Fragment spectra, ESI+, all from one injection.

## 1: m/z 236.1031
- MAJOR [over 15%]: 218.0926 [C11H12N3O2+ (H2O lost)],236.1031 [precursor]
- MINOR [up to 15%]: 84.0446 [C4H6NO+],87.0442 [C4H7O2+],101.0600,111.0443,114.0552 [C5H8NO2+],120.0809 [C8H10N+],132.0810 [C9H10N+],142.0502 [C6H8NO3+ (C5H6N2 lost)],150.0664 [C7H8N3O+ (C4H6O2 lost)],155.1070,164.0706 [C9H10NO2+ (C2H4N2O lost)],166.0864 [C9H12NO2+ (C2H2N2O lost)],178.0867,190.0978,190.1231,192.0660 [C10H10NO3+ (CH4N2 lost)],200.0824,203.0919,219.0962
Assignment: C11H14N3O3+; most likely C11H13N3O3 as [M+H]+. No structure assigned. Elutes at 1.1 min.
Ranked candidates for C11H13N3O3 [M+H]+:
  4-[(2-oxo-1,3-dihydrobenzimidazol-5-yl)amino]butanoic acid, O=C(O)CCCNc1ccc2[nH]c(=O)[nH]c2c1, p=17%
  none of these, p=83%

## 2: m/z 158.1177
- MAJOR [over 15%]: 140.1073 [C8H14NO+ (H2O lost)],158.1177 [precursor]
- MINOR [up to 15%]: 82.0653,112.1122 [C7H14N+ (CH2O2 lost)],113.9639,141.1106
Assignment: The ion is C8H16NO2+. Elutes at 1.1 min.

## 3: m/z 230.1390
- MAJOR [over 15%]: 86.0966 [C5H12N+],116.0709 [C5H10NO2+]
- MINOR [up to 15%]: 70.0655 [C4H8N+],72.0811,85.0650,87.0999,97.0649,117.0742,129.0661,130.0503 [C5H8NO3+],133.1015,147.0767,167.1070,230.1399 [precursor]
Assignment: The ion is C11H20NO4+. Class: Carboxylic acids and derivatives. Elutes at 1.2 min.

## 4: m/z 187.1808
- MAJOR [over 15%]: 86.0965 [C5H12N+],170.1541 [C10H20NO+ (NH3 lost)],187.1808 [precursor]
- MINOR [up to 15%]: 57.0704 [C4H9+],69.0702,85.0649 [C5H9O+],87.0999,103.1231 [C5H15N2+ (C5H8O lost)],114.0916 [C6H12NO+ (C4H11N lost)],171.1573
Assignment: The ion is C10H23N2O+. Elutes at 1.1 min.

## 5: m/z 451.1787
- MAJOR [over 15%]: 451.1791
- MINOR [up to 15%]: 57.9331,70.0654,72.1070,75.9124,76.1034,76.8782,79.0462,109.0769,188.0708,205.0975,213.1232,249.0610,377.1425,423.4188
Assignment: Unknown. Elutes at 1.1 min.

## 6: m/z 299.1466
- MAJOR [over 15%]: 299.1466 [precursor]
- MINOR [up to 15%]: 58.0656 [C3H8N+],70.0655 [C4H8N+],84.0810 [C5H10N+],87.0442 [C4H7O2+],89.0598 [C4H9O2+],95.0856 [C7H11+],99.0442 [C5H7O2+],112.0761 [C6H10NO+],122.0450 [C3H8NO4+],130.0865 [C6H12NO2+],133.0864 [C6H13O3+],157.9482,163.0757,166.1070 [C6H16NO4+],171.1127 [C8H15N2O2+],182.0926 [C8H12N3O2+],198.1128,229.1551,281.1367 [C11H17N6O3+ (H2O lost)],281.1608,283.1753
Assignment: Best formula C11H18N6O4 as [M+H]+; not identified further. Elutes at 1.2 min.

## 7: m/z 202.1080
- MAJOR [over 15%]: 55.0548 [C4H7+],57.0340 [C3H5O+],83.0493 [C5H7O+],85.0285 [C4H5O2+],101.0598 [C5H9O2+],111.0442 [C6H7O2+ (C3H9NO2 lost)],121.0650 [C8H9O+ (CH7NO3 lost)],125.0600 [C7H9O2+ (C2H7NO2 lost)],129.0549 [C6H9O3+ (C3H7NO lost)],139.0757 [C8H11O2+ (CH5NO2 lost)],149.0600 [C9H9O2+ (2 H2O + NH3 lost)],167.0704 [C9H11O3+ (H2O + NH3 lost)],185.0812 [C9H13O4+ (NH3 lost)],202.1082 [precursor]
- MINOR [up to 15%]: 93.0701 [C7H9+],95.0856 [C7H11+],97.0648 [C6H9O+],107.0492 [C7H7O+ (C2H9NO3 lost)],109.0649 [C7H9O+ (C2H7NO3 lost)],123.0807 [C8H11O+ (CH5NO3 lost)],147.0653 [C6H11O4+ (C3H5N lost)],169.0860
Assignment: The ion is C9H16NO4+. Elutes at 1.1 min.

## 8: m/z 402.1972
- MAJOR [over 15%]: 85.0285 [C4H5O2+],109.0286 [C6H5O2+],127.0392 [C6H7O3+],141.0549 [C7H9O3+],159.0653 [C7H11O4+],223.1330 [C13H19O3+]
- MINOR [up to 15%]: 69.0338 [C4H5O+],71.0495,75.0443,81.0336 [C5H5O+],83.0493,97.0285 [C5H5O2+],99.0441 [C5H7O2+],111.0442 [C6H7O2+],113.0599 [C6H9O2+],129.0548,142.0582,151.0755 [C9H11O2+],160.0686,163.1119,177.0760 [C7H13O5+],224.1357
Assignment: C15H32NO11+; most likely C15H28O11 as [M+NH4]+. No structure assigned. Class: Organooxygen compounds. Elutes at 1.1 min.

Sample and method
Organism or sample type: Homo sapiens
Mass spectrometer: Q Exactive
Study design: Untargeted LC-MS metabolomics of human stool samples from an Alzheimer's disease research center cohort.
Sample: material: stool
Data set: U19 Stanford ADRC Samples
